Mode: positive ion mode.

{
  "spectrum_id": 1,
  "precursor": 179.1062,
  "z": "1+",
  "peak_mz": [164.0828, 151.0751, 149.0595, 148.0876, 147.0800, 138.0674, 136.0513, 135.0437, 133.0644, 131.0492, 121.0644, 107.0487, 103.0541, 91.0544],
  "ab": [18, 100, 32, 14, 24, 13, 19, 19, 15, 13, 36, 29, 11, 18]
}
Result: Likely formula C11H14O2 ([M+H]+, ion C11H15O2+). Retention 7.2 min.
Peak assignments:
  91.0544 C7H7+ (C4H8O2 lost)
  103.0541 C8H7+ (C3H8O2 lost)
  107.0487 C7H7O+ (C4H8O lost)
  121.0644 C8H9O+ (C3H6O lost)
  131.0492 C9H7O+ (C2H8O lost)
  133.0644 C9H9O+ (C2H6O lost)
  135.0437 C8H7O2+ (C3H8 lost)
  136.0513 C8H8O2+•
  138.0674 C8H10O2+•
  147.0800 C10H11O+ (CH4O lost)
  148.0876 C10H12O+•
  149.0595 C9H9O2+ (C2H6 lost)
  151.0751 C9H11O2+ (C2H4 lost)
  164.0828 C10H12O2+•
Possible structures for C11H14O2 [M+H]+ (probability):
  Methyl isoeugenol, CC=Cc1ccc(OC)c(OC)c1 (0.37)
  something else (0.63)

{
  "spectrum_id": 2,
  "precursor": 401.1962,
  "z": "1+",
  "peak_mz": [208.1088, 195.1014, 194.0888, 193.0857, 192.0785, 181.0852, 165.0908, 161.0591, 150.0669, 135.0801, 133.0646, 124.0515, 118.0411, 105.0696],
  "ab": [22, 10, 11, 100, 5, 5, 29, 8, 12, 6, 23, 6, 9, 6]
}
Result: Level 2: 2-(4-Allyl-2,6-dimethoxyphenoxy)-1-(3,4,5-trimethoxyphenyl)-1-propanol | C23H30O7 | [M+H-H2O]+ | C=CCc1cc(OC)c(OC(C)C(O)c2cc(OC)c(OC)c(OC)c2)c(OC)c1. (Lignans, neolignans and related compounds). Retention 7.0 min.
Peak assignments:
  105.0696 C8H9+
  133.0646 C9H9O+
  135.0801 C9H11O+
  150.0669 C9H10O2+•
  161.0591 C10H9O2+
  165.0908 C10H13O2+
  193.0857 C11H13O3+ from *Oc1c(OC)cc(CC=C)cc1OC
  195.1014 C11H15O3+ from *Oc1c(OC)cc(CC=C)cc1OC
  208.1088 C12H16O3+•

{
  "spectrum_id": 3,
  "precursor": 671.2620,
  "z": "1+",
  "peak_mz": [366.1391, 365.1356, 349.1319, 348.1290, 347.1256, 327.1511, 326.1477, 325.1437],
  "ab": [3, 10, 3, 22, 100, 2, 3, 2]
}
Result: The ion is C40H40NaO8+. Retention 7.7 min.
Peak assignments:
  347.1256 C20H20NaO4+
  365.1356 C20H22NaO5+

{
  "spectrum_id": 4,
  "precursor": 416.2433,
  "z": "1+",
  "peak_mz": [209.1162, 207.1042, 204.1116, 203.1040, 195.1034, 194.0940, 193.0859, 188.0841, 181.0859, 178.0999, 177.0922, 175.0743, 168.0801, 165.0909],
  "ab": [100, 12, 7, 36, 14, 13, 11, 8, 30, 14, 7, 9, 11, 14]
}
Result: The ion is C24H34NO5+. Retention 7.4 min.
Peak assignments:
  165.0909 C10H13O2+
  168.0801 C12H10N+
  175.0743 C11H11O2+
  181.0859 C10H13O3+
  193.0859 C11H13O3+
  194.0940 C11H14O3+•
  195.1034 C14H13N+•
  207.1042 C15H13N+•
  209.1162 C12H17O3+

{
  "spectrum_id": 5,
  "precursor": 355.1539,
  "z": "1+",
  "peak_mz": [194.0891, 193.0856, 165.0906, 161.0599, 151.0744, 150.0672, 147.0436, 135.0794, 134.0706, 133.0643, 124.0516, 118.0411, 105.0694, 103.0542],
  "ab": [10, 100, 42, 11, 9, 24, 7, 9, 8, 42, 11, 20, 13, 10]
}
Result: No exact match. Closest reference: 4-[2-(2,6-dimethoxy-4-prop-2-enylphenoxy)-1-hydroxypropyl]-2-methoxyphenol, C=CCc1cc(OC)c(OC(C)C(O)c2ccc(O)c(OC)c2)c(OC)c1 ([M+H-H2O]+ 357.1697), shifted by -2.0157 (-H2). That gives C21H23O5+. The formula is firmer than the structure. Retention 7.2 min.
Peak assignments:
  103.0542 C8H7+
  105.0694 C8H9+
  118.0411 C8H6O+•
  124.0516 C7H8O2+•
  133.0643 C9H9O+
  135.0794 C9H11O+
  147.0436 C9H7O2+
  150.0672 C9H10O2+•
  151.0744 C9H11O2+
  161.0599 C10H9O2+
  165.0906 C10H13O2+
  193.0856 C11H13O3+

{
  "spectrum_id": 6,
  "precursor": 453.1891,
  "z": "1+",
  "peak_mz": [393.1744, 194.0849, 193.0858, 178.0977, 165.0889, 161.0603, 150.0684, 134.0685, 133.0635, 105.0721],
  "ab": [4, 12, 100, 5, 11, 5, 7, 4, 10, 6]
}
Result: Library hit: 2-(4-Allyl-2,6-dimethoxyphenoxy)-1-(3,4-dimethoxyphenyl)propyl acetate; C24H30O7; [M+Na]+; C=CCc1cc(OC)c(OC(C)C(OC(C)=O)c2ccc(OC)c(OC)c2)c(OC)c1. Retention 9.5 min.
Peak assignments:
  161.0603 C10H9O2+
  165.0889 C8H14NaO2+
  193.0858 C11H13O3+ from *Oc1c(OC)cc(CC=C)cc1OC

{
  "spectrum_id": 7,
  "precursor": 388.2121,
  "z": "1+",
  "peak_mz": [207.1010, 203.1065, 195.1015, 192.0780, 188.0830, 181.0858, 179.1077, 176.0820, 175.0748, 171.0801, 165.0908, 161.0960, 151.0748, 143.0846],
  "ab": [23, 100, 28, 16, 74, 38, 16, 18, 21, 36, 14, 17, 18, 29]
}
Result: Likely formula C22H26O5 ([M+NH4]+, ion C22H30NO5+). Class: 2-arylbenzofuran flavonoids. Retention 7.4 min.
Peak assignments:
  143.0846 C11H11+
  151.0748 C9H11O2+
  161.0960 C11H13O+
  165.0908 C10H13O2+
  171.0801 C12H11O+
  175.0748 C11H11O2+
  181.0858 C10H13O3+
  188.0830 C12H12O2+•
  192.0780 C11H12O3+•
  195.1015 C11H15O3+
  203.1065 C13H15O2+
  207.1010 C12H15O3+
Possible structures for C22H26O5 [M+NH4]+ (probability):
  Licarin C, CC=Cc1cc(OC)c2c(c1)C(C)C(c1cc(OC)c(OC)c(OC)c1)O2 (0.32)
  CC=Cc1cc2c(cc1OC)OC(c1cc(OC)c(OC)c(OC)c1)C2C (0.15)
  something else (0.53)

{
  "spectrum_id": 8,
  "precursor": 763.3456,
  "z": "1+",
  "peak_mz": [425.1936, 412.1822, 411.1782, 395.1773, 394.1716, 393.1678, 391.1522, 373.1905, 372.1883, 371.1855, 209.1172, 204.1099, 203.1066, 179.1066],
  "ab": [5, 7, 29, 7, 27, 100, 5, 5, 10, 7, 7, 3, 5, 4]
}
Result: Likely formula C22H26O5 ([2M+Na]+, ion C44H52NaO10+). Class: 2-arylbenzofuran flavonoids. This ion alone may not settle the call. Retention 7.4 min.
Peak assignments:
  179.1066 C11H15O2+
  203.1066 C13H15O2+
  209.1172 C12H17O3+
  371.1855 C22H27O5+

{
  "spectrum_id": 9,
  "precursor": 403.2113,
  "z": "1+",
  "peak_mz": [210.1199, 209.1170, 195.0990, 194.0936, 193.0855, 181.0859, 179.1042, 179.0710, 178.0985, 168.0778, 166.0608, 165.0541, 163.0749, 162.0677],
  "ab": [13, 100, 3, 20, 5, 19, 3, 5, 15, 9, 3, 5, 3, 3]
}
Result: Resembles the [M+H]+ spectrum of 3-[3-methoxy-4-[1-(3,4,5-trimethoxyphenyl)propan-2-yloxy]phenyl]prop-2-en-1-ol (COc1cc(C=CCO)ccc1OC(C)Cc1cc(OC)c(OC)c(OC)c1, m/z 389.1959); the precursor differs by +CH2. That gives C23H30O6 ([M+H]+). Reads as one more CH2 (methylated form or homolog). Retention 7.3 min.
Peak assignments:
  163.0749 C10H11O2+
  165.0541 C9H9O3+
  178.0985 C11H14O2+•
  179.0710 C10H11O3+
  181.0859 C10H13O3+
  193.0855 C11H13O3+
  194.0936 C11H14O3+•
  209.1170 C12H17O3+

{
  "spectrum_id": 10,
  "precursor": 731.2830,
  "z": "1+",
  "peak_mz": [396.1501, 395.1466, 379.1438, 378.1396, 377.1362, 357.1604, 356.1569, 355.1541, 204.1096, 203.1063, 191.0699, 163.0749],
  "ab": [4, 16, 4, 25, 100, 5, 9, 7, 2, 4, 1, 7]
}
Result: The ion is C42H44NaO10+. Retention 7.6 min.
Peak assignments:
  163.0749 C10H11O2+
  355.1541 C21H23O5+
  377.1362 C21H22NaO5+
  395.1466 C21H24NaO6+

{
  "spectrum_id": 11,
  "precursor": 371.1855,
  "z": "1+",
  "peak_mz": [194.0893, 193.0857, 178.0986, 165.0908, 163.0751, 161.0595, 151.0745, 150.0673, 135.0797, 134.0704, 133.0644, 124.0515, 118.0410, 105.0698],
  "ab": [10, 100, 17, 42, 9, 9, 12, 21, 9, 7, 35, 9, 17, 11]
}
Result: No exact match. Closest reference: 2-(4-Allyl-2,6-dimethoxyphenoxy)-1-(3,4,5-trimethoxyphenyl)-1-propanol, C=CCc1cc(OC)c(OC(C)C(O)c2cc(OC)c(OC)c(OC)c2)c(OC)c1 ([M+H-H2O]+ 401.1959), shifted by -30.0106 (-CH2O). That gives C22H27O5+. Retention 6.9 min.
Peak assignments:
  105.0698 C8H9+
  118.0410 C8H6O+•
  133.0644 C9H9O+
  135.0797 C9H11O+
  150.0673 C9H10O2+•
  151.0745 C9H11O2+
  161.0595 C10H9O2+
  163.0751 C10H11O2+
  165.0908 C10H13O2+
  178.0986 C11H14O2+•
  193.0857 C11H13O3+

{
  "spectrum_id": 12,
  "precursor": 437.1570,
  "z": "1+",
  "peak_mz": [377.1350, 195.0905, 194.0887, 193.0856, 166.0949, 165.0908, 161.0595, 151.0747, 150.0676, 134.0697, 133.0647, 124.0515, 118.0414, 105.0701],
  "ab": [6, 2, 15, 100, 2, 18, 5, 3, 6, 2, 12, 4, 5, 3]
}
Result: The ion is C23H26NaO7+. Class: Benzene and substituted derivatives. Retention 7.3 min.
Peak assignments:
  133.0647 C9H9O+
  161.0595 C10H9O2+
  165.0908 C10H13O2+
  193.0856 C11H13O3+
  377.1350 C21H22NaO5+ (C2H4O2 lost)

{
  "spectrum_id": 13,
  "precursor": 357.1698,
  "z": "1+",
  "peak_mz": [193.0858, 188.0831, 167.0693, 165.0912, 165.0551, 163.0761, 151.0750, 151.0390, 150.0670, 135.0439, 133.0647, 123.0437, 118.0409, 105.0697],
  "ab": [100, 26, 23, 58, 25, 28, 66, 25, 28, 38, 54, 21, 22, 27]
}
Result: The ion is C21H25O5+. Retention 7.1 min.
Peak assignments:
  105.0697 C8H9+
  118.0409 C8H6O+•
  123.0437 C7H7O2+
  133.0647 C9H9O+
  135.0439 C8H7O2+
  150.0670 C9H10O2+•
  151.0390 C8H7O3+
  151.0750 C9H11O2+
  163.0761 C10H11O2+
  165.0551 C9H9O3+
  165.0912 C10H13O2+
  167.0693 C9H11O3+
  188.0831 C12H12O2+•
  193.0858 C11H13O3+

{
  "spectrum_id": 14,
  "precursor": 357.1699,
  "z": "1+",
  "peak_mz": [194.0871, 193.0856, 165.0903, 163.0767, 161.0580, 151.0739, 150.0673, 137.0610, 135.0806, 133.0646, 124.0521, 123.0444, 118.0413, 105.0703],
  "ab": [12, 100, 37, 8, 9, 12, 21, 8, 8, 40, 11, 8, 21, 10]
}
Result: 4-[2-(2,6-dimethoxy-4-prop-2-enylphenoxy)-1-hydroxypropyl]-2-methoxyphenol, C21H26O6, [M+H-H2O]+, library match (level 2). SMILES C=CCc1cc(OC)c(OC(C)C(O)c2ccc(O)c(OC)c2)c(OC)c1. Retention 8.9 min.
Peak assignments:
  105.0703 C8H9+
  118.0413 C8H6O+•
  124.0521 C7H8O2+•
  133.0646 C9H9O+
  135.0806 C9H11O+
  150.0673 C9H10O2+•
  165.0903 C10H13O2+
  193.0856 C11H13O3+ from *Oc1c(OC)cc(CC=C)cc1OC

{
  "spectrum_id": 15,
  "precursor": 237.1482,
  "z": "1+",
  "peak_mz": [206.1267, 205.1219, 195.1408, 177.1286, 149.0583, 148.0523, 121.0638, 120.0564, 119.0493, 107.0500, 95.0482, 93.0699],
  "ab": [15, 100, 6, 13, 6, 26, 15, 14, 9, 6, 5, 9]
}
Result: Likely formula C14H20O3 ([M+H]+, ion C14H21O3+). Class: Benzene and substituted derivatives. Retention 7.8 min.
Peak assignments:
  93.0699 C7H9+
  95.0482 C6H7O+
  119.0493 C8H7O+
  120.0564 C8H8O+•
  121.0638 C8H9O+
  148.0523 C9H8O2+•
  205.1219 C13H17O2+ (CH4O lost)

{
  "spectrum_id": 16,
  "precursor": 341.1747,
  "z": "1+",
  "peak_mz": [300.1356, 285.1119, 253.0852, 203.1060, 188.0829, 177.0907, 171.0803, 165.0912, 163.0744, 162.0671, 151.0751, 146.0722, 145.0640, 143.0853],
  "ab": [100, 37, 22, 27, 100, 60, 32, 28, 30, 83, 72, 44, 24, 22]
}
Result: The ion is C21H25O4+. Retention 7.3 min.
Peak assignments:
  143.0853 C11H11+
  145.0640 C10H9O+
  146.0722 C10H10O+•
  151.0751 C9H11O2+
  162.0671 C10H10O2+•
  163.0744 C10H11O2+
  165.0912 C10H13O2+
  171.0803 C12H11O+
  177.0907 C11H13O2+
  188.0829 C12H12O2+•
  203.1060 C13H15O2+
  253.0852 C16H13O3+ (C5H12O lost)
  285.1119 C17H17O4+ (C4H8 lost)
  300.1356 C18H20O4+•

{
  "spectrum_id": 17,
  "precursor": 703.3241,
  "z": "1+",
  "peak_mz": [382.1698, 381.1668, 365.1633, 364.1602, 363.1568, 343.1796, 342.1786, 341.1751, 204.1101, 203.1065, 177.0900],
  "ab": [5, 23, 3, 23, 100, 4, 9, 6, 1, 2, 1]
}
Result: The ion is C42H48NaO8+. Retention 7.4 min.
Peak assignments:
  341.1751 C21H25O4+
  363.1568 C21H24NaO4+
  381.1668 C21H26NaO5+

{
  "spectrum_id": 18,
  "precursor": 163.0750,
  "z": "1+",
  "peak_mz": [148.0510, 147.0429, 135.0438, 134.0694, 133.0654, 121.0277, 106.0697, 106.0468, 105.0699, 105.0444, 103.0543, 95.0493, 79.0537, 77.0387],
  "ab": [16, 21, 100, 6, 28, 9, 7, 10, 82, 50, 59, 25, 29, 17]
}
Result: The ion is C10H11O2+. May be an in-source fragment. Retention 7.5 min.
Peak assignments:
  77.0387 C6H5+ (C4H6O2 lost)
  79.0537 C6H7+ (C4H4O2 lost)
  95.0493 C6H7O+ (C4H4O lost)
  103.0543 C8H7+ (C2H4O2 lost)
  105.0699 C8H9+ (C2H2O2 lost)
  121.0277 C7H5O2+ (C3H6 lost)
  133.0654 C9H9O+ (CH2O lost)
  135.0438 C8H7O2+ (C2H4 lost)
  147.0429 C9H7O2+ (CH4 lost)
  148.0510 C9H8O2+•

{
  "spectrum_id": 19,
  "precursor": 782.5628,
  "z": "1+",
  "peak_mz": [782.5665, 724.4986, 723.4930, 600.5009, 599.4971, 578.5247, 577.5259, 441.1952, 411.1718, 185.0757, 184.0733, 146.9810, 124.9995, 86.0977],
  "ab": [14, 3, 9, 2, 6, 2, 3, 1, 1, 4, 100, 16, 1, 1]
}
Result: The ion is C42H82NNaO8P+. Class: Glycerophospholipids. Retention 9.2 min.
Peak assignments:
  146.9810 C2H5NaO4P+
  723.4930 C39H73NaO8P+ (C3H9N lost)
  782.5665 C42H82NNaO8P+ precursor

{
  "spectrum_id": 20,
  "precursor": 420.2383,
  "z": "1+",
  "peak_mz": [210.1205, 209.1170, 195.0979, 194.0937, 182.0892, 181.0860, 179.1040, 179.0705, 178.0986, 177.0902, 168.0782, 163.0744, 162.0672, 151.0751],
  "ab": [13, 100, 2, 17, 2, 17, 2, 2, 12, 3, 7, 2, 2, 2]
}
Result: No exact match. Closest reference: 3-[3-methoxy-4-[1-(3,4,5-trimethoxyphenyl)propan-2-yloxy]phenyl]prop-2-en-1-ol, COc1cc(C=CCO)ccc1OC(C)Cc1cc(OC)c(OC)c(OC)c1 ([M+NH4]+ 406.2224), shifted by +14.0157 (+CH2). Ion C23H34NO6+, neutral C23H30O6. Reads as one more CH2 (methylated form or homolog). Retention 7.3 min.
Peak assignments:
  151.0751 C9H11O2+
  163.0744 C10H11O2+
  177.0902 C11H13O2+
  178.0986 C11H14O2+•
  179.0705 C10H11O3+
  181.0860 C10H13O3+
  194.0937 C11H14O3+•
  209.1170 C12H17O3+

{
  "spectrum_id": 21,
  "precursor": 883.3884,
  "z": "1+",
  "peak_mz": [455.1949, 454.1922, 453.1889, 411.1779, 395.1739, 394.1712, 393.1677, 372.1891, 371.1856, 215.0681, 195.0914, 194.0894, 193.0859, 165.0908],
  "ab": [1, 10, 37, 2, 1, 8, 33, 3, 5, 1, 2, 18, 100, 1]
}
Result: The ion is C48H60NaO14+. Class: Benzene and substituted derivatives. Retention 7.0 min.
Peak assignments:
  193.0859 C11H13O3+
  371.1856 C22H27O5+
Possible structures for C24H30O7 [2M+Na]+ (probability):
  C=CCc1cc(OC)c(OC(C)C(OC(C)=O)c2ccc(OC)c(OC)c2)c(OC)c1 (0.30)
  C=CCc1ccc(OC)c(OC(C)C(OC(C)=O)c2ccc(OC)c(OC)c2)c1OC (0.16)
  Piperkadsin b, C=CCC1(C(C)C(OC(C)=O)c2ccc(OC)c(OC)c2)C=C(OC)C(OC)=CC1=O (0.06)
  something else (0.48)

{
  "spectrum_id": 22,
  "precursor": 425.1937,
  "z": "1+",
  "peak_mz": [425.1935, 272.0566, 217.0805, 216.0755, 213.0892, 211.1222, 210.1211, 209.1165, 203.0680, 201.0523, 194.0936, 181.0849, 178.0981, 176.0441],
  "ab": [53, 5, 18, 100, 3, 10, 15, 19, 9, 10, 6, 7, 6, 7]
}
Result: Likely formula C23H30O6 ([M+Na]+, ion C23H30NaO6+). Class: Benzene and substituted derivatives. Retention 7.2 min.
Peak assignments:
  181.0849 C10H13O3+
  201.0523 C10H10NaO3+
  203.0680 C10H12NaO3+
  209.1165 C12H17O3+
  216.0755 C11H13NaO3+•
  425.1935 C23H30NaO6+ precursor
Possible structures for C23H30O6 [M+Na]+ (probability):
  C=CCc1cc(OC)c(OC(C)Cc2cc(OC)c(OC)c(OC)c2)c(OC)c1 (0.48)
  C=CCc1cc(OC)c(OC(C)C(OCC)c2ccc(O)c(OC)c2)c(OC)c1 (0.09)
  something else (0.43)

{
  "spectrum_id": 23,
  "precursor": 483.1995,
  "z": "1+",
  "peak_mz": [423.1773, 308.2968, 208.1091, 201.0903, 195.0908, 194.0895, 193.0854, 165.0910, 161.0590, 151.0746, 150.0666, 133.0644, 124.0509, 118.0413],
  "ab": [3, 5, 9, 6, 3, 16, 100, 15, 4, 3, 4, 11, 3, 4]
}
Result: The ion is C25H32NaO8+. Class: Benzene and substituted derivatives. Retention 7.0 min.
Peak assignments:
  133.0644 C9H9O+
  165.0910 C10H13O2+
  193.0854 C11H13O3+
  201.0903 C13H13O2+

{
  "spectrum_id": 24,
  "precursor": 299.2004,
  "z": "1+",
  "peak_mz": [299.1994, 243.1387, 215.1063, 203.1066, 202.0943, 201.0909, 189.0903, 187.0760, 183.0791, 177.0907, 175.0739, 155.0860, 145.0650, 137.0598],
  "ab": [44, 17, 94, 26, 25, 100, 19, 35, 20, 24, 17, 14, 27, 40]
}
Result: The ion is C20H27O2+. Retention 7.6 min.
Peak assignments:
  137.0598 C8H9O2+
  145.0650 C10H9O+
  155.0860 C12H11+
  177.0907 C11H13O2+
  187.0760 C12H11O2+
  189.0903 C12H13O2+
  201.0909 C13H13O2+ (C7H14 lost)
  203.1066 C13H15O2+ (C7H12 lost)
  215.1063 C14H15O2+ (C6H12 lost)
  243.1387 C16H19O2+ (C4H8 lost)
  299.1994 C20H27O2+ precursor

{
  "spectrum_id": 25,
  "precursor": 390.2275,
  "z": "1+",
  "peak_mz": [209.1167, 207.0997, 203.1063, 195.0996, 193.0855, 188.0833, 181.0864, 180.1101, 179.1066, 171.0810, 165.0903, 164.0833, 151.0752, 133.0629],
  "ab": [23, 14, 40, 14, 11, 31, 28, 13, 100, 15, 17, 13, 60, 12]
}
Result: Likely formula C22H28O5 ([M+NH4]+, ion C22H32NO5+). Retention 7.3 min.
Peak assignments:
  151.0752 C9H11O2+
  164.0833 C10H12O2+•
  165.0903 C10H13O2+
  171.0810 C12H11O+
  179.1066 C11H15O2+
  181.0864 C10H13O3+
  188.0833 C12H12O2+•
  193.0855 C11H13O3+
  203.1063 C13H15O2+
  209.1167 C12H17O3+

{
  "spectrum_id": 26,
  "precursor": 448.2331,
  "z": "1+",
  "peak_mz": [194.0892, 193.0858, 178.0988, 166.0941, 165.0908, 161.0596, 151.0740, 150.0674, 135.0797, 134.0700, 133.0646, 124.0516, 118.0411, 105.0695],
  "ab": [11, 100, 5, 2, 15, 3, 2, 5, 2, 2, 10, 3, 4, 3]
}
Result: C24H30O7, seen as [M+NH4]+. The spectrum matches 2-(4-Allyl-2,6-dimethoxyphenoxy)-1-(3,4-dimethoxyphenyl)propyl acetate, c1(OC)cc(CC=C)cc(OC)c1OC(C)C(OC(C)=O)c1ccc(OC)c(OC)c1 (MSI level 2). (Benzenoids / Benzene and substituted derivatives). Retention 7.0 min.
Peak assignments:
  105.0695 C8H9+
  133.0646 C9H9O+
  135.0797 C9H11O+
  161.0596 C10H9O2+
  165.0908 C10H13O2+
  193.0858 C11H13O3+ from *Oc1c(OC)cc(CC=C)cc1OC

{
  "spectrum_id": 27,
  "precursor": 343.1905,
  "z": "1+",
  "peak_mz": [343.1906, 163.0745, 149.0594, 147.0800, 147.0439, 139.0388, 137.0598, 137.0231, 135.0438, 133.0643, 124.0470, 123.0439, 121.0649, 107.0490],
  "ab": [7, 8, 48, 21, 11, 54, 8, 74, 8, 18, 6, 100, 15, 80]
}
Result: The ion is C21H27O4+. Class: Organooxygen compounds. Retention 7.1 min.
Peak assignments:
  107.0490 C7H7O+
  121.0649 C8H9O+
  123.0439 C7H7O2+
  133.0643 C9H9O+
  135.0438 C8H7O2+
  137.0231 C7H5O3+
  137.0598 C8H9O2+
  139.0388 C7H7O3+
  147.0439 C9H7O2+
  147.0800 C10H11O+
  149.0594 C9H9O2+
  163.0745 C10H11O2+
  343.1906 C21H27O4+ precursor

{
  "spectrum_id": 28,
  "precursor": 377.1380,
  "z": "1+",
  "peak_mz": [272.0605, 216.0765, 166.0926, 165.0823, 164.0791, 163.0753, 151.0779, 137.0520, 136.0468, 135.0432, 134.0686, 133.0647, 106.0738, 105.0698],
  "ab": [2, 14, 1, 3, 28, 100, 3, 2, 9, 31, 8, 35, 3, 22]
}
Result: The ion is C21H22NaO5+. This ion alone may not settle the call. Retention 7.5 min.
Peak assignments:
  105.0698 C8H9+
  133.0647 C9H9O+
  135.0432 C8H7O2+
  163.0753 C10H11O2+

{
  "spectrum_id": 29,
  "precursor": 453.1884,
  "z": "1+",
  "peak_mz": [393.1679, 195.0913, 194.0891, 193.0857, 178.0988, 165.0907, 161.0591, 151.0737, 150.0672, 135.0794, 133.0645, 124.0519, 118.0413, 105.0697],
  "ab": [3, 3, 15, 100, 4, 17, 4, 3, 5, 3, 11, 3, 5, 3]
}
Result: Level 2: 2-(4-Allyl-2,6-dimethoxyphenoxy)-1-(3,4-dimethoxyphenyl)propyl acetate | C24H30O7 | [M+Na]+ | C=CCc1cc(OC)c(OC(C)C(OC(C)=O)c2ccc(OC)c(OC)c2)c(OC)c1. Belongs to Benzene and substituted derivatives. Retention 7.0 min.
Peak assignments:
  105.0697 C8H9+
  133.0645 C9H9O+
  135.0794 C9H11O+
  151.0737 C7H12NaO2+
  161.0591 C10H9O2+
  165.0907 C10H13O2+
  193.0857 C11H13O3+ from *Oc1c(OC)cc(CC=C)cc1OC
  393.1679 C22H26NaO5+ (C2H4O2 lost)

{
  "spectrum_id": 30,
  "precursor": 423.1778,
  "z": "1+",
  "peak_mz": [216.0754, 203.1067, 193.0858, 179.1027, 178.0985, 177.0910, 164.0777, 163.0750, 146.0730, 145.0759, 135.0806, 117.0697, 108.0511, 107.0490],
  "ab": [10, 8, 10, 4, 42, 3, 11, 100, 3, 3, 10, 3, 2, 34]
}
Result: The ion is C23H28NaO6+. This ion alone may not settle the call. Retention 7.1 min.
Peak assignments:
  107.0490 C7H7O+
  135.0806 C9H11O+
  163.0750 C10H11O2+
  178.0985 C11H14O2+•
  193.0858 C11H13O3+
  203.1067 C13H15O2+

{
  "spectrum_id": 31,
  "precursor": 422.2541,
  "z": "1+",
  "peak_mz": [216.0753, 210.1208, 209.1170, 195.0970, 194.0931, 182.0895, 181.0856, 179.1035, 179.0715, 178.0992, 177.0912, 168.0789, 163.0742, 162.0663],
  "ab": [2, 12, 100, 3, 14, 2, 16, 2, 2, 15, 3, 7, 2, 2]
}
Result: The ion is C23H36NO6+. Retention 7.5 min.
Peak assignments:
  178.0992 C11H14O2+•
  181.0856 C10H13O3+
  194.0931 C11H14O3+•
  209.1170 C12H17O3+

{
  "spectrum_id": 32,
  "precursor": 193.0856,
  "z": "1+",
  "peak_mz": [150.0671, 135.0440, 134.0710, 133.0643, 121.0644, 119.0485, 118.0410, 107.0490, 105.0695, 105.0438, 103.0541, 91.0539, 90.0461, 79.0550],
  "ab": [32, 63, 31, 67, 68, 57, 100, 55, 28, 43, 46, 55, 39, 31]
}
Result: The ion is C11H13O3+. May be an in-source fragment. Retention 7.2 min.
Peak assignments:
  79.0550 C6H7+
  90.0461 C7H6+•
  91.0539 C7H7+
  103.0541 C8H7+ (C3H6O3 lost)
  105.0695 C8H9+ (C3H4O3 lost)
  107.0490 C7H7O+ (C4H6O2 lost)
  118.0410 C8H6O+•
  119.0485 C8H7O+ (C3H6O2 lost)
  121.0644 C8H9O+ (C3H4O2 lost)
  133.0643 C9H9O+ (C2H4O2 lost)
  135.0440 C8H7O2+ (C3H6O lost)
  150.0671 C9H10O2+•

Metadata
Source given for the study: food metagenome
Acquired on: maXis
Food category: food_source_plant
Material: Nutmeg_dried
Method: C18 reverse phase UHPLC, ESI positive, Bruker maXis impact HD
Setting: solid material, frozen
Extract: ethanol-water (19:1)
Project: GFOP - Food - Beverage - Data set 1
Tags: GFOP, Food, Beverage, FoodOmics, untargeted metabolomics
